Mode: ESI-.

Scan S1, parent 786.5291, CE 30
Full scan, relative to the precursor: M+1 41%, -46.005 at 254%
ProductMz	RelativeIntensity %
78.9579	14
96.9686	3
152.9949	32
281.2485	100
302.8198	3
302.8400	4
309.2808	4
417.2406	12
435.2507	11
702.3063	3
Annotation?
The ion is C42H77NO10P-. Class: Glycerophospholipids. Retention time: 11.6 min.
Peaks:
  152.9949 = C3H6O5P-
  281.2485 = C18H33O2-
  417.2406 = C21H38O6P-
  435.2507 = C21H40O7P-

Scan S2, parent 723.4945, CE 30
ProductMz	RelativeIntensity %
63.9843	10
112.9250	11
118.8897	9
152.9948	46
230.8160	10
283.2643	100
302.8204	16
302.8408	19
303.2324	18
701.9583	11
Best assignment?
Head-group and chain ions give phosphatidic acid: PA 18:0_20:4, C41H73O8P, [M-H]-. Retention time: 11.6 min.
Peaks:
  152.9948 = C3H6O5P-
  283.2643 = C18H35O2-
  303.2324 = C20H31O2-

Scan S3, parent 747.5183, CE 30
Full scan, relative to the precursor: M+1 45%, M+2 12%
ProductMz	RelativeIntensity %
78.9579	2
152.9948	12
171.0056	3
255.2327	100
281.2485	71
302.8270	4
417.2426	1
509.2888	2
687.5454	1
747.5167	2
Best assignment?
Level 3: PG 16:0_18:1 | C40H77O10P | [M-H]-. Retention time: 11.5 min.
Peaks:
  152.9948 = C3H6O5P-
  255.2327 = C16H31O2-
  281.2485 = C18H33O2-
  747.5167 = C40H76O10P- (precursor)

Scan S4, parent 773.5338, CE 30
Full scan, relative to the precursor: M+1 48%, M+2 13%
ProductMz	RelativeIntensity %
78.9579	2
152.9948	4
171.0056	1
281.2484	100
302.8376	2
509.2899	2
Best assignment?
Level 3: PG 18:1_18:1 | C42H79O10P | [M-H]-. Double-bond positions are not determined. Retention time: 11.6 min.
Peaks:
  152.9948 = C3H6O5P-
  281.2484 = C18H33O2-

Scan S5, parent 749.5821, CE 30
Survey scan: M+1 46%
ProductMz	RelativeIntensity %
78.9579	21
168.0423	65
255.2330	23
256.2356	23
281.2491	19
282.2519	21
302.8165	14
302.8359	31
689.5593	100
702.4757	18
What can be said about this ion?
sphingomyelin; SM 34:0;O2; C39H81N2O6P; [M+HCOO]-. Retention time: 11.4 min.
Peaks:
  168.0423 = C4H11NO4P-
  255.2330 = C16H31O2-
  281.2491 = C18H33O2-
  689.5593 = C38H78N2O6P-

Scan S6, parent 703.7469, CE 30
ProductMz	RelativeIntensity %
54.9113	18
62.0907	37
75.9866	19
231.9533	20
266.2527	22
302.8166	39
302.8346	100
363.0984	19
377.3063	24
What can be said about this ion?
No confident match or formula. Retention time: 11.4 min.

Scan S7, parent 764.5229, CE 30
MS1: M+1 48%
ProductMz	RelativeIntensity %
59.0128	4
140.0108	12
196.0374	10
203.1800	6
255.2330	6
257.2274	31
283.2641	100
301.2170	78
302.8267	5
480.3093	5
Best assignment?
[M-H]- of PE 18:0_20:5, C43H76NO8P (rule-based lipid annotation). Retention time: 12.1 min.
Peaks:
  140.0108 = C2H7NO4P-
  196.0374 = C5H11NO5P-
  203.1800 = C15H23-
  255.2330 = C16H31O2-
  257.2274 = C19H29-
  283.2641 = C18H35O2-
  301.2170 = C20H29O2-
  480.3093 = C23H47NO7P-

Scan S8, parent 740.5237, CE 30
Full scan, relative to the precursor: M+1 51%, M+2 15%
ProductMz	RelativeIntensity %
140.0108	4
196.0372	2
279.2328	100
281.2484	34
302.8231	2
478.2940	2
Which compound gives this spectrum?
Lipid: PE 18:1_18:2 (C41H76NO8P, [M-H]-). Retention time: 11.7 min.
Peaks:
  140.0108 = C2H7NO4P-
  279.2328 = C18H31O2-
  281.2484 = C18H33O2-

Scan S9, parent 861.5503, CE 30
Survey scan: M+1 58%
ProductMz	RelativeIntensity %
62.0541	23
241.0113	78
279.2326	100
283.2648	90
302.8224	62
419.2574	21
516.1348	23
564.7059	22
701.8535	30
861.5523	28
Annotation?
[M-H]- of PI 18:0_18:2, C45H83O13P (rule-based lipid annotation). Retention time: 11.6 min.
Peaks:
  241.0113 = C6H10O8P-
  279.2326 = C18H31O2-
  283.2648 = C18H35O2-
  861.5523 = C45H82O13P- (precursor)

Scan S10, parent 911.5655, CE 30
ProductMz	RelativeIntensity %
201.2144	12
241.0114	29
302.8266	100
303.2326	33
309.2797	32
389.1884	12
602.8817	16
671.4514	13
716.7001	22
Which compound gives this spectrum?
Level 3: PI 20:1_20:4 | C49H85O13P | [M-H]-. Retention time: 11.4 min.
Peaks:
  241.0114 = C6H10O8P-
  303.2326 = C20H31O2-
  309.2797 = C20H37O2-
  389.1884 = C22H30O4P-

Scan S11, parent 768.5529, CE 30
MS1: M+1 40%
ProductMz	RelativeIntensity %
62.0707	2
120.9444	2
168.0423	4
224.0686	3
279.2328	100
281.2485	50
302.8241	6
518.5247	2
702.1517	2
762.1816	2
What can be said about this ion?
Likely formula C43H80NO8P ([M-H]-, ion C43H79NO8P-). Class: Glycerophospholipids. Retention time: 11.5 min.
Ranked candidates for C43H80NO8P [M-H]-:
  PE-NMe2(18:2(9Z,12Z)/18:1(9Z)), CCCCCC=CCC=CCCCCCCCC(=O)OCC(COP(=O)(O)OCCN(C)C)OC(=O)CCCCCCCC=CCCCCCCCC: 14%
  PE-NMe2(18:1(9Z)/18:2(9Z,12Z)), CCCCCC=CCC=CCCCCCCCC(=O)OC(COC(=O)CCCCCCCC=CCCCCCCCC)COP(=O)(O)OCCN(C)C: 3%
  something else: 83%
Peaks:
  279.2328 = C18H31O2-
  281.2485 = C18H33O2-

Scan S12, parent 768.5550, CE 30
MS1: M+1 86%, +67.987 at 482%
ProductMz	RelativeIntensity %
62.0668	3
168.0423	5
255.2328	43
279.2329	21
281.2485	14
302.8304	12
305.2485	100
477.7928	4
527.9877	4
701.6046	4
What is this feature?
[M-H]- of PE 38:3, C43H80NO8P. Retention time: 11.9 min.
Peaks:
  168.0423 = C4H11NO4P-
  255.2328 = C16H31O2-
  279.2329 = C18H31O2-
  281.2485 = C18H33O2-
  305.2485 = C20H33O2-

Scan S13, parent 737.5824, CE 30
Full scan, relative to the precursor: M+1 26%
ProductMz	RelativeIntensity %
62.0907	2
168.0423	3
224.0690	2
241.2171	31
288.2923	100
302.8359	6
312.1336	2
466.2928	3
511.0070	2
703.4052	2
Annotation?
No confident match or formula. Retention time: 11.9 min.

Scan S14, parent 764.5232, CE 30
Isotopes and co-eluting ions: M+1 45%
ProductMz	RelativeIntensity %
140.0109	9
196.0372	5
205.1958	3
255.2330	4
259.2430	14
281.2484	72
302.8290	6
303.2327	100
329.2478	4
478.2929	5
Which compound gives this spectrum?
Fragments are those of a phosphatidylethanolamine. Mass fits PE 18:1_20:4, C43H76NO8P, as [M-H]-. Retention time: 11.4 min.
Peaks:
  140.0109 = C2H7NO4P-
  196.0372 = C5H11NO5P-
  255.2330 = C16H31O2-
  259.2430 = C19H31-
  281.2484 = C18H33O2-
  303.2327 = C20H31O2-
  478.2929 = C23H45NO7P-

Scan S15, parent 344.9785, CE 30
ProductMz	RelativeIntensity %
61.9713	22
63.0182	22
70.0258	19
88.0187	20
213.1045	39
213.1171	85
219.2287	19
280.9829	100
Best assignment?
No annotation. Retention time: 11.6 min.

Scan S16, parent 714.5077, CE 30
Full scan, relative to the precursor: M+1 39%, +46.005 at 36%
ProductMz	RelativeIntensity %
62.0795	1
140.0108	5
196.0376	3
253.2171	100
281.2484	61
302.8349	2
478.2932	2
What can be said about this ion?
Lipid: PE 16:1_18:1 (C39H74NO8P, [M-H]-). Retention time: 11.3 min.
Peaks:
  140.0108 = C2H7NO4P-
  253.2171 = C16H29O2-
  281.2484 = C18H33O2-

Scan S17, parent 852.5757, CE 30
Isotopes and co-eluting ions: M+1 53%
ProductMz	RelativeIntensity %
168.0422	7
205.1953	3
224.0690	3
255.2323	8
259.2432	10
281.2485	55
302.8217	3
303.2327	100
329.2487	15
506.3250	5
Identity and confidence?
[M+HCOO]- of PC 38:5, C46H82NO8P. Retention time: 11.3 min.
Peaks:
  168.0422 = C4H11NO4P-
  255.2323 = C16H31O2-
  259.2432 = C19H31-
  281.2485 = C18H33O2-
  303.2327 = C20H31O2-
  329.2487 = C22H33O2-
  506.3250 = C25H49NO7P-

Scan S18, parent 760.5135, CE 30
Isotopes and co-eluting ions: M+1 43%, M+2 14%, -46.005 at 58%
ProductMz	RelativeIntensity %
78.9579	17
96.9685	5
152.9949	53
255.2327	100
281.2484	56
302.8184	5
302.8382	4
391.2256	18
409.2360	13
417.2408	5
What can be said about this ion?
The ion is C40H75NO10P-. Class: Glycerophospholipids. Retention time: 11.4 min.
Peaks:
  152.9949 = C3H6O5P-
  255.2327 = C16H31O2-
  281.2484 = C18H33O2-
  391.2256 = C19H36O6P-
  409.2360 = C19H38O7P-
  417.2408 = C21H38O6P-

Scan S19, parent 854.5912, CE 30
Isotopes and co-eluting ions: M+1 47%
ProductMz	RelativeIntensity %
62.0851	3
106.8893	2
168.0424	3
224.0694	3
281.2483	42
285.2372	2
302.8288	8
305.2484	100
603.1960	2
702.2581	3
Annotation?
Likely formula C46H84NO8P ([M+HCOO]-, ion C47H85NO10P-). Class: Glycerophospholipids. Retention time: 12.0 min.
Peaks:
  281.2483 = C18H33O2-
  305.2484 = C20H33O2-

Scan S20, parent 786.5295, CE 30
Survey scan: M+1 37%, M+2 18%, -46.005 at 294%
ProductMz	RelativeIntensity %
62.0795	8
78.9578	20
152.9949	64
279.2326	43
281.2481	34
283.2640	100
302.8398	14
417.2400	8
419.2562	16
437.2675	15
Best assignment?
The ion is C42H77NO10P-. Class: Glycerophospholipids. Retention time: 11.9 min.
Peaks:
  152.9949 = C3H6O5P-
  279.2326 = C18H31O2-
  281.2481 = C18H33O2-
  283.2640 = C18H35O2-
  417.2400 = C21H38O6P-
  419.2562 = C21H40O6P-
  437.2675 = C21H42O7P-

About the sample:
Acquired on: Thermo Q Exactive HF-X Orbitrap
Study design: Hep3B liver cells expressing wild type or I148M mutant PNPLA3 were grown with or without oleic acid to study effects on the cellular lipidome. The design crosses genotype with oleic acid supplementation, with three biological replicates and technical injections each.
Method: data-dependent MS2, negative mode
Run type: pooled QC
Sample: material: Hep3B Cells; chromatography: Reversed phase; Thermo Accucore C30 (150 x 2.1mm,2.6um)
Dataset: Hep3B PNPLA3 wild type and PNPLA3(I148M) lipidomics
